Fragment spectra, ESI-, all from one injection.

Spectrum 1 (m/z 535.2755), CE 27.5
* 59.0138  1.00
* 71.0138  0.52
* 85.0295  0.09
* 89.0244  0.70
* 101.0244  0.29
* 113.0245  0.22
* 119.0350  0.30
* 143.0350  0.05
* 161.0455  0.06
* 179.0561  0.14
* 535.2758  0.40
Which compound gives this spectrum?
Composition C25H43O12-; not identified further. (p = 1.00).
Peak formulas, by exact mass: 535.2758 = C25H43O12- (precursor); 179.0561 = C6H11O6-; 161.0455 = C6H9O5-; 143.0350 = C6H7O4-; 119.0350 = C4H7O4-; 113.0245 = C5H5O3-; 101.0244 = C4H5O3-; 89.0244 = C3H5O3-; 85.0295 = C4H5O2-; 71.0138 = C3H3O2-; 59.0138 = C2H3O2-

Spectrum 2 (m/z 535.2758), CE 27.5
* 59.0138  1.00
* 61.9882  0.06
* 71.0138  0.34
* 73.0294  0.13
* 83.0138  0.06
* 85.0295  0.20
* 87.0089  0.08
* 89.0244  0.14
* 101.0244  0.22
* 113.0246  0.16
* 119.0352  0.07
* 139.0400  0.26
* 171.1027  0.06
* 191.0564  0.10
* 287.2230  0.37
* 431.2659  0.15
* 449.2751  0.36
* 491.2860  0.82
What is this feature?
Ion C25H43O12-, likely [M-H]- of C25H44O12; structure open. Class: Fatty Acyls. (p = 0.96).
Peak formulas, by exact mass: 491.2860 = C24H43O10- (CO2 lost); 449.2751 = C22H41O9- (C3H2O3 lost); 431.2659 = C22H39O8- (C3H4O4 lost); 287.2230 = C16H31O4-; 191.0564 = C7H11O6-; 171.1027 = C9H15O3-; 139.0400 = C7H7O3-; 119.0352 = C4H7O4-; 113.0246 = C5H5O3-; 101.0244 = C4H5O3-; 89.0244 = C3H5O3-; 87.0089 = C3H3O3-; 85.0295 = C4H5O2-; 83.0138 = C4H3O2-; 73.0294 = C3H5O2-; 71.0138 = C3H3O2-; 59.0138 = C2H3O2-

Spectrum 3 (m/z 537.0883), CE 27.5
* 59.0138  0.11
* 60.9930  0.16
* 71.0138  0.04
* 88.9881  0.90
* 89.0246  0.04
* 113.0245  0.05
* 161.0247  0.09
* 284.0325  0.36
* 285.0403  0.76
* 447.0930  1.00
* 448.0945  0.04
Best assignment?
Best ion formula, uncertain: C23H21O15-. (p = 0.83).
Peak formulas, by exact mass: 447.0930 = C21H19O11- (C2H2O4 lost); 285.0403 = C15H9O6-; 284.0325 = C15H8O6-•; 161.0247 = C9H5O3-; 113.0245 = C5H5O3-; 89.0246 = C3H5O3-; 88.9881 = C2HO4-; 71.0138 = C3H3O2-; 60.9930 = CHO3-; 59.0138 = C2H3O2-

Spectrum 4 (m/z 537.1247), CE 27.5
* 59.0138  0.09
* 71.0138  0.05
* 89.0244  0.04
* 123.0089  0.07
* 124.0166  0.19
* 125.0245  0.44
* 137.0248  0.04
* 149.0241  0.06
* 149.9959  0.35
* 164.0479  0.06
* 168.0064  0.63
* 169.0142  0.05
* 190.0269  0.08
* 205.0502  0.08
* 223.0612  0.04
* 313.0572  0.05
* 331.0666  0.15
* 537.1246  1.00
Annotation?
Ion C24H25O14-, likely [M-H]- of C24H26O14; structure open. (p = 0.99).
Peak formulas, by exact mass: 537.1246 = C24H25O14- (precursor); 331.0666 = C13H15O10-; 313.0572 = C13H13O9-; 223.0612 = C11H11O5-; 205.0502 = C11H9O4-; 190.0269 = C10H6O4-•; 169.0142 = C7H5O5-; 168.0064 = C7H4O5-•; 149.0241 = C8H5O3-; 137.0248 = C7H5O3-; 125.0245 = C6H5O3-; 124.0166 = C6H4O3-•; 89.0244 = C3H5O3-; 71.0138 = C3H3O2-; 59.0138 = C2H3O2-

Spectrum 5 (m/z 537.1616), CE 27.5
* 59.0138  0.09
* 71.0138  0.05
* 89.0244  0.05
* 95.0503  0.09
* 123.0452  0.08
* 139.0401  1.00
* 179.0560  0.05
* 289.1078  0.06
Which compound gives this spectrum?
Best ion formula, uncertain: C25H29O13-. (p = 0.88).
Peak formulas, by exact mass: 289.1078 = C16H17O5-; 179.0560 = C6H11O6-; 139.0401 = C7H7O3-; 123.0452 = C7H7O2-; 95.0503 = C6H7O-; 89.0244 = C3H5O3-; 71.0138 = C3H3O2-; 59.0138 = C2H3O2-

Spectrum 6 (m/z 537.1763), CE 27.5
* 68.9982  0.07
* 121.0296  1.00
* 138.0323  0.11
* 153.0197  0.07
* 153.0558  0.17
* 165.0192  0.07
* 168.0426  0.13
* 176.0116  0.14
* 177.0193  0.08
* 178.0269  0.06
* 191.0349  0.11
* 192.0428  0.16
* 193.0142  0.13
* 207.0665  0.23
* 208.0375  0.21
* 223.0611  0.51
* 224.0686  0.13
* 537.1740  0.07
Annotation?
Formula only (level 4): C29H30O10, [M-H]-.
Peak formulas, by exact mass: 537.1740 = C29H29O10- (precursor); 224.0686 = C11H12O5-•; 223.0611 = C11H11O5-; 208.0375 = C10H8O5-•; 207.0665 = C11H11O4-; 193.0142 = C9H5O5-; 192.0428 = C10H8O4-•; 191.0349 = C10H7O4-; 177.0193 = C9H5O4-; 168.0426 = C8H8O4-•; 165.0192 = C8H5O4-; 153.0558 = C8H9O3-; 153.0197 = C7H5O4-; 138.0323 = C7H6O3-•; 121.0296 = C7H5O2-; 68.9982 = C3HO2-

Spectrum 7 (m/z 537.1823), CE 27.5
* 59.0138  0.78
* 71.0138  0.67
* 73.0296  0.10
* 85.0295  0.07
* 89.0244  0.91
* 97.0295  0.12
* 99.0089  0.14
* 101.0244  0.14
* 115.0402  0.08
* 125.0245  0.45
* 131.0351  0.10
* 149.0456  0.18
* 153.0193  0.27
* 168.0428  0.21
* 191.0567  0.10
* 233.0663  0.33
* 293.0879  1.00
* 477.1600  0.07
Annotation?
Ion C22H33O15-, likely [M+CH3COO]- of C20H30O13; structure open. Class: Organooxygen compounds. (p = 0.97).
Peak formulas, by exact mass: 477.1600 = C20H29O13- (C2H4O2 lost); 293.0879 = C11H17O9-; 233.0663 = C9H13O7-; 191.0567 = C7H11O6-; 168.0428 = C8H8O4-•; 153.0193 = C7H5O4-; 149.0456 = C5H9O5-; 131.0351 = C5H7O4-; 125.0245 = C6H5O3-; 115.0402 = C5H7O3-; 101.0244 = C4H5O3-; 99.0089 = C4H3O3-; 97.0295 = C5H5O2-; 89.0244 = C3H5O3-; 85.0295 = C4H5O2-; 73.0296 = C3H5O2-; 71.0138 = C3H3O2-; 59.0138 = C2H3O2-
Chance of each structure: Kelampayoside A, COc1cc(OC2OC(COC3OCC(O)(CO)C3O)C(O)C(O)C2O)cc(OC)c1OC as [M+CH3COO]-: 13%; COc1cc(COC2OC(COC3OCC(O)(CO)C3O)C(O)C(O)C2O)cc(OC)c1OC as [M+HCOO]-: 3%; COc1cc(OC)c(OC2OC(COC3OCC(O)(CO)C3O)C(O)C(O)C2O)c(OC)c1 as [M+CH3COO]-: 3%; none of these: 81%

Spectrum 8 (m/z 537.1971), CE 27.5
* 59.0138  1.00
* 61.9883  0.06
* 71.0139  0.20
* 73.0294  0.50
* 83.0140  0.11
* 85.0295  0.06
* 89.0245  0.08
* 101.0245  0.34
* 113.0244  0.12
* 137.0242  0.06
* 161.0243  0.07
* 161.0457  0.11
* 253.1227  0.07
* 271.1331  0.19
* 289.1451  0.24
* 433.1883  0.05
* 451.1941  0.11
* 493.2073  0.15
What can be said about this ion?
Ion C26H33O12-, likely [M-H]- of C26H34O12; structure open. (p = 0.96).
Peak formulas, by exact mass: 493.2073 = C25H33O10- (CO2 lost); 433.1883 = C23H29O8- (C3H4O4 lost); 289.1451 = C17H21O4-; 271.1331 = C17H19O3-; 253.1227 = C17H17O2-; 161.0457 = C6H9O5-; 161.0243 = C9H5O3-; 137.0242 = C7H5O3-; 113.0244 = C5H5O3-; 101.0245 = C4H5O3-; 89.0245 = C3H5O3-; 85.0295 = C4H5O2-; 83.0140 = C4H3O2-; 73.0294 = C3H5O2-; 71.0139 = C3H3O2-; 59.0138 = C2H3O2-

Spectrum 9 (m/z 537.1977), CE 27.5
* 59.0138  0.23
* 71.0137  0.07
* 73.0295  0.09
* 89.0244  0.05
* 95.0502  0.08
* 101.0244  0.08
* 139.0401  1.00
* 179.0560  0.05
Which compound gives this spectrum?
Ion C26H33O12-, likely [M-H]- of C26H34O12; structure open. (p = 0.84).
Peak formulas, by exact mass: 179.0560 = C6H11O6-; 139.0401 = C7H7O3-; 101.0244 = C4H5O3-; 95.0502 = C6H7O-; 89.0244 = C3H5O3-; 73.0295 = C3H5O2-; 71.0137 = C3H3O2-; 59.0138 = C2H3O2-
Chance of each structure for C26H34O12 [M-H]-: CC=C1C(OC2OC(CO)C(O)C(O)C2O)OC=C(C(=O)OC)C1CC(=O)OCCc1ccc(O)c(C)c1: 7%; CC=C1C(OC2OC(CO)C(O)C(O)C2O)OC=C(C(=O)OC)C1CC(=O)OCCc1ccc(OC)cc1: 3%; none of these: 90%

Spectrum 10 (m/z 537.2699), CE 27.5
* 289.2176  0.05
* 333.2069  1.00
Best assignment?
Ion C28H41O10-, likely [M-H]- of C28H42O10; structure open. Class: Prenol lipids. (p = 0.98).
Peak formulas, by exact mass: 333.2069 = C20H29O4-; 289.2176 = C19H29O2-
Chance of each structure for C28H42O10 [M-H]-: CC(=O)OCC1OC(Oc2c(C(C)CO)cc3c(c2O)C2(C)CCC(O)C(C)(C)C2CC3)C(O)C(O)C1O (in silico): 14%; 6'-O-Acetylpaiculoside II, C=C1C2CC(O)C3C4(C)CCCC(C)(C(=O)OC5OC(COC(C)=O)C(O)C(O)C5O)C4CCC3(C2)C1O: 3%; none of these: 83%

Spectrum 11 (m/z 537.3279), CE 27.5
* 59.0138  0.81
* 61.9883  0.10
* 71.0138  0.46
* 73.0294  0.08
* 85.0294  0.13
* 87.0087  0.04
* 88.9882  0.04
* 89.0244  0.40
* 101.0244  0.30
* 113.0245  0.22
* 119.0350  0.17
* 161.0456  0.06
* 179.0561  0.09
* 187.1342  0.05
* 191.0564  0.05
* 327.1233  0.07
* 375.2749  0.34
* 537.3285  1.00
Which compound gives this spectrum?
Composition C26H49O11-; not identified further. (p = 1.00).
Peak formulas, by exact mass: 537.3285 = C26H49O11- (precursor); 375.2749 = C20H39O6- (C6H10O5 lost); 191.0564 = C7H11O6-; 187.1342 = C10H19O3-; 179.0561 = C6H11O6-; 161.0456 = C6H9O5-; 119.0350 = C4H7O4-; 113.0245 = C5H5O3-; 101.0244 = C4H5O3-; 89.0244 = C3H5O3-; 88.9882 = C2HO4-; 87.0087 = C3H3O3-; 85.0294 = C4H5O2-; 73.0294 = C3H5O2-; 71.0138 = C3H3O2-; 59.0138 = C2H3O2-

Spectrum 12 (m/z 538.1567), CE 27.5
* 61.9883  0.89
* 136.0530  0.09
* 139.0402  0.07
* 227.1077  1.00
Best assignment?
Formula only (level 4): ion C24H28NO13-; adduct uncertain.
Peak formulas, by exact mass: 227.1077 = C15H15O2-; 139.0402 = C7H7O3-

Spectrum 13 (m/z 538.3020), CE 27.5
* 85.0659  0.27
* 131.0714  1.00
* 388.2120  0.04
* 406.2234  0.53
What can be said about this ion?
Best ion formula, uncertain: C28H44NO9-. (p = 0.85).
Peak formulas, by exact mass: 406.2234 = C22H32NO6- (C6H12O3 lost); 388.2120 = C22H30NO5- (C6H14O4 lost); 131.0714 = C6H11O3-; 85.0659 = C5H9O-

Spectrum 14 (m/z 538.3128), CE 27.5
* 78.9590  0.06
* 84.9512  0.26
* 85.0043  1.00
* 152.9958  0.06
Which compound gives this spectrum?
Unknown.

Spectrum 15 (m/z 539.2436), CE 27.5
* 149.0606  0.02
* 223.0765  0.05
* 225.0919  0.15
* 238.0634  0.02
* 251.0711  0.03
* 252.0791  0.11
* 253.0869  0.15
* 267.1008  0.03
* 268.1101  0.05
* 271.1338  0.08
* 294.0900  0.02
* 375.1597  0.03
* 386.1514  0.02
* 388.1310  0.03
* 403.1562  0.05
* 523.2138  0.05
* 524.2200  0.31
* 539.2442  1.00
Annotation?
Best ion formula, uncertain: C34H35O6-. (p = 0.59).
Peak formulas, by exact mass: 539.2442 = C34H35O6- (precursor); 524.2200 = C33H32O6-•; 523.2138 = C33H31O6- (CH4 lost); 403.1562 = C25H23O5- (C9H12O lost); 388.1310 = C24H20O5-•; 375.1597 = C24H23O4- (C10H12O2 lost); 271.1338 = C17H19O3-; 268.1101 = C17H16O3-•; 253.0869 = C16H13O3-; 252.0791 = C16H12O3-•; 251.0711 = C16H11O3-; 225.0919 = C15H13O2-; 223.0765 = C15H11O2-; 149.0606 = C9H9O2-

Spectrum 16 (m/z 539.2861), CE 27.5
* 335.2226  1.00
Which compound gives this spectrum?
Ion C28H43O10-, likely [M-H]- of C28H44O10; structure open. Class: Prenol lipids. (p = 0.98).
Peak formulas, by exact mass: 335.2226 = C20H31O4-

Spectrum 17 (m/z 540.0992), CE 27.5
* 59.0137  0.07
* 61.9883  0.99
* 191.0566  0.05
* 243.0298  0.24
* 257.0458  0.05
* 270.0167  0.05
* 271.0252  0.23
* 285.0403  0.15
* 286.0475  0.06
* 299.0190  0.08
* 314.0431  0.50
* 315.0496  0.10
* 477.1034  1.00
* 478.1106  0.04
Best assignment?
No confident match or formula.

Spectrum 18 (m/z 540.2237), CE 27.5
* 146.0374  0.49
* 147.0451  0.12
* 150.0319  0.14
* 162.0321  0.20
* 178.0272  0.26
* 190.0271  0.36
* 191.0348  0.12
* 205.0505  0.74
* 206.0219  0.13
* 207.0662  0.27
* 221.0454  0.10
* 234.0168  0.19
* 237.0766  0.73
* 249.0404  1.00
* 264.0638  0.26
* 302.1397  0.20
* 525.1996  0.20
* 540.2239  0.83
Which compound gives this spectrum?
Ion C29H34NO9-, likely [M-H]- of C29H35NO9; structure open. (p = 0.94).
Peak formulas, by exact mass: 540.2239 = C29H34NO9- (precursor); 525.1996 = C28H31NO9-•; 302.1397 = C17H20NO4-; 264.0638 = C13H12O6-•; 249.0404 = C12H9O6-; 237.0766 = C12H13O5-; 234.0168 = C11H6O6-•; 221.0454 = C11H9O5-; 207.0662 = C11H11O4-; 206.0219 = C10H6O5-•; 205.0505 = C11H9O4-; 191.0348 = C10H7O4-; 190.0271 = C10H6O4-•; 178.0272 = C9H6O4-•; 162.0321 = C9H6O3-•; 150.0319 = C8H6O3-•; 147.0451 = C9H7O2-; 146.0374 = C9H6O2-•

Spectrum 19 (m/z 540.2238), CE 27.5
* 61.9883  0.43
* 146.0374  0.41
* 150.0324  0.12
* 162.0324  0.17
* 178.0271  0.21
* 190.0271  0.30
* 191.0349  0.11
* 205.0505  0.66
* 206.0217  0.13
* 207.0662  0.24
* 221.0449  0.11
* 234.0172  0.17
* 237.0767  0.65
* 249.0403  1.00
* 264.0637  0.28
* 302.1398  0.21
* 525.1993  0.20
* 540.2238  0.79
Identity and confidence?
Composition C29H34NO9-; not identified further. (p = 0.95).
Peak formulas, by exact mass: 540.2238 = C29H34NO9- (precursor); 525.1993 = C28H31NO9-•; 302.1398 = C17H20NO4-; 264.0637 = C13H12O6-•; 249.0403 = C12H9O6-; 237.0767 = C12H13O5-; 234.0172 = C11H6O6-•; 221.0449 = C11H9O5-; 207.0662 = C11H11O4-; 206.0217 = C10H6O5-•; 205.0505 = C11H9O4-; 191.0349 = C10H7O4-; 190.0271 = C10H6O4-•; 178.0271 = C9H6O4-•; 162.0324 = C9H6O3-•; 150.0324 = C8H6O3-•; 146.0374 = C9H6O2-•

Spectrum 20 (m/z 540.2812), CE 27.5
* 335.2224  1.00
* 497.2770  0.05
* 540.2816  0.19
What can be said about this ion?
Precursor ion composition C27H42NO10-; no structure assigned.
Peak formulas, by exact mass: 540.2816 = C27H42NO10- (precursor); 497.2770 = C26H41O9- (HNCO lost); 335.2224 = C20H31O4-

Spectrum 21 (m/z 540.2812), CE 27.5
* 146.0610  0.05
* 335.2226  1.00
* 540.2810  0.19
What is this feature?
The ion is best explained as C27H42NO10-.
Peak formulas, by exact mass: 540.2810 = C27H42NO10- (precursor); 335.2226 = C20H31O4-; 146.0610 = C9H8NO-

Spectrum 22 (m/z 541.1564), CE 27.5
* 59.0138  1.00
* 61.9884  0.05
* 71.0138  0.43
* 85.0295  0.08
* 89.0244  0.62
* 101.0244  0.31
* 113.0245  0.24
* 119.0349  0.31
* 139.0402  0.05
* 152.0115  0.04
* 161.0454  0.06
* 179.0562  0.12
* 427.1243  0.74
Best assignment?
Best ion formula, uncertain: C24H29O14-. (p = 0.87).
Peak formulas, by exact mass: 427.1243 = C19H23O11- (C5H6O3 lost); 179.0562 = C6H11O6-; 161.0454 = C6H9O5-; 139.0402 = C7H7O3-; 119.0349 = C4H7O4-; 113.0245 = C5H5O3-; 101.0244 = C4H5O3-; 89.0244 = C3H5O3-; 85.0295 = C4H5O2-; 71.0138 = C3H3O2-; 59.0138 = C2H3O2-

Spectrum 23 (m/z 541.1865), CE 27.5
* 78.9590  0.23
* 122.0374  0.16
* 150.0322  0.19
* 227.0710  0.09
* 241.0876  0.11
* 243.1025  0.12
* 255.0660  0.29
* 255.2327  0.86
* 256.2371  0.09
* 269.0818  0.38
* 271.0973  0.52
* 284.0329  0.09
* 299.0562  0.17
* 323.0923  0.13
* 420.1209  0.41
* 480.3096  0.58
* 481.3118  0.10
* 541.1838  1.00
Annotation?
Unassigned.

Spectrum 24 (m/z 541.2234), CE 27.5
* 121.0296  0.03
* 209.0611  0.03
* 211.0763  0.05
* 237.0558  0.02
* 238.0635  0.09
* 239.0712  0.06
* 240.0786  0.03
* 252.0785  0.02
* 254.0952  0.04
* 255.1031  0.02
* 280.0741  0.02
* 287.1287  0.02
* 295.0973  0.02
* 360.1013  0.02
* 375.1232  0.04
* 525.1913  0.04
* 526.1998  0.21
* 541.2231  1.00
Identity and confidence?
Best ion formula, uncertain: C33H33O7-. (p = 0.82).
Peak formulas, by exact mass: 541.2231 = C33H33O7- (precursor); 526.1998 = C32H30O7-•; 525.1913 = C32H29O7- (CH4 lost); 375.1232 = C23H19O5- (C10H14O2 lost); 360.1013 = C22H16O5-•; 295.0973 = C18H15O4-; 287.1287 = C17H19O4-; 280.0741 = C17H12O4-•; 255.1031 = C16H15O3-; 254.0952 = C16H14O3-•; 240.0786 = C15H12O3-•; 239.0712 = C15H11O3-; 238.0635 = C15H10O3-•; 237.0558 = C15H9O3-; 211.0763 = C14H11O2-; 209.0611 = C14H9O2-; 121.0296 = C7H5O2-

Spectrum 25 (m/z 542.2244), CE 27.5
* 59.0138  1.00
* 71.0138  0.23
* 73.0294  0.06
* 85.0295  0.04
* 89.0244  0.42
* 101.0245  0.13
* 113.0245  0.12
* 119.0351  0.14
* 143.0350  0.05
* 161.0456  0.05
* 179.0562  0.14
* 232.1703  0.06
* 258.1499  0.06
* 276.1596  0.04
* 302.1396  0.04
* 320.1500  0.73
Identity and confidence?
Composition C25H36NO12-; not identified further. (p = 0.90).
Peak formulas, by exact mass: 320.1500 = C17H22NO5-; 302.1396 = C17H20NO4-; 276.1596 = C16H22NO3-; 258.1499 = C16H20NO2-; 232.1703 = C15H22NO-; 179.0562 = C6H11O6-; 161.0456 = C6H9O5-; 143.0350 = C6H7O4-; 119.0351 = C4H7O4-; 113.0245 = C5H5O3-; 101.0245 = C4H5O3-; 89.0244 = C3H5O3-; 85.0295 = C4H5O2-; 73.0294 = C3H5O2-; 71.0138 = C3H3O2-; 59.0138 = C2H3O2-

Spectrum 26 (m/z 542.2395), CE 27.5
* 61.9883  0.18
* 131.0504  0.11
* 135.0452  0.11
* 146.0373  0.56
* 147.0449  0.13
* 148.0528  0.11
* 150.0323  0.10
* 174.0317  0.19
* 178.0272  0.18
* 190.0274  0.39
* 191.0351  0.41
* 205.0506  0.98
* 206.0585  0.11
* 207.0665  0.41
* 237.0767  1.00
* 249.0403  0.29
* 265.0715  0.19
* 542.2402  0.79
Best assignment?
Best ion formula, uncertain: C29H36NO9-. (p = 0.83).
Peak formulas, by exact mass: 542.2402 = C29H36NO9- (precursor); 265.0715 = C13H13O6-; 249.0403 = C12H9O6-; 237.0767 = C12H13O5-; 207.0665 = C11H11O4-; 206.0585 = C11H10O4-•; 205.0506 = C11H9O4-; 191.0351 = C10H7O4-; 190.0274 = C10H6O4-•; 178.0272 = C9H6O4-•; 174.0317 = C10H6O3-•; 150.0323 = C8H6O3-•; 148.0528 = C9H8O2-•; 147.0449 = C9H7O2-; 146.0373 = C9H6O2-•; 135.0452 = C8H7O2-; 131.0504 = C9H7O-

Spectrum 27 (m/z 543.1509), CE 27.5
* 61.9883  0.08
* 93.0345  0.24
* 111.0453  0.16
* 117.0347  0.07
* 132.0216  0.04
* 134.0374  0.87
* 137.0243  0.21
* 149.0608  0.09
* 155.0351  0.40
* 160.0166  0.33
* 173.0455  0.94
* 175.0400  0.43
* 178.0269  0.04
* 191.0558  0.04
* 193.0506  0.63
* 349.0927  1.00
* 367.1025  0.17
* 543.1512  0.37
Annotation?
C27H28O12, seen as [M-H]-. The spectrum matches 4,5-Diferuloylquinic acid, COc1cc(C=CC(=O)OC2CC(O)(C(=O)O)CC(O)C2OC(=O)C=Cc2ccc(O)c(OC)c2)ccc1O (MSI level 2). Class: Organooxygen compounds. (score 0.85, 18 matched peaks).
Peak formulas, by exact mass: 543.1512 = C27H27O12- (precursor); 367.1025 = C17H19O9- (C10H8O3 lost); 349.0927 = C17H17O8- (C10H10O4 lost); 193.0506 = C10H9O4- (piece *OC(=O)C=Cc1ccc(O)c(OC)c1); 191.0558 = C7H11O6- quinate; 175.0400 = C10H7O3- (piece *C(=O)C=Cc1ccc(O)c(OC)c1); 173.0455 = C7H9O5-; 155.0351 = C7H7O4-; 149.0608 = C9H9O2- (piece *C=Cc1ccc(O)c(OC)c1); 137.0243 = C7H5O3-; 134.0374 = C8H6O2-•; 117.0347 = C8H5O-; 111.0453 = C6H7O2-; 93.0345 = C6H5O-

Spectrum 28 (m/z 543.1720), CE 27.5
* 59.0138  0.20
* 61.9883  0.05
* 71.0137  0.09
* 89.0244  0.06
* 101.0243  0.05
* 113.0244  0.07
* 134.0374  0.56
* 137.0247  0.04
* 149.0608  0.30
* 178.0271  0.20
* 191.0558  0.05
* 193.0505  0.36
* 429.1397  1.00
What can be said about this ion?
Ion C24H31O14-, likely [M-H]- of C24H32O14; structure open. (p = 0.84).
Peak formulas, by exact mass: 429.1397 = C19H25O11- (C5H6O3 lost); 193.0505 = C10H9O4-; 191.0558 = C7H11O6-; 178.0271 = C9H6O4-•; 149.0608 = C9H9O2-; 137.0247 = C7H5O3-; 134.0374 = C8H6O2-•; 113.0244 = C5H5O3-; 101.0243 = C4H5O3-; 89.0244 = C3H5O3-; 71.0137 = C3H3O2-; 59.0138 = C2H3O2-

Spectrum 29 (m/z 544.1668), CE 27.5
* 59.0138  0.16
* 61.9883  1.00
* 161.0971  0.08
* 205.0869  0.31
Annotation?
Level 4: C23H30NO14-.
Peak formulas, by exact mass: 205.0869 = C12H13O3-; 161.0971 = C11H13O-; 59.0138 = C2H3O2-

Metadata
Organism listed for the study: Stemona japonica
Instrument: Q Exactive
Title: Reference metabolome of Stemona japonica, several tissues, redundant spectra removed
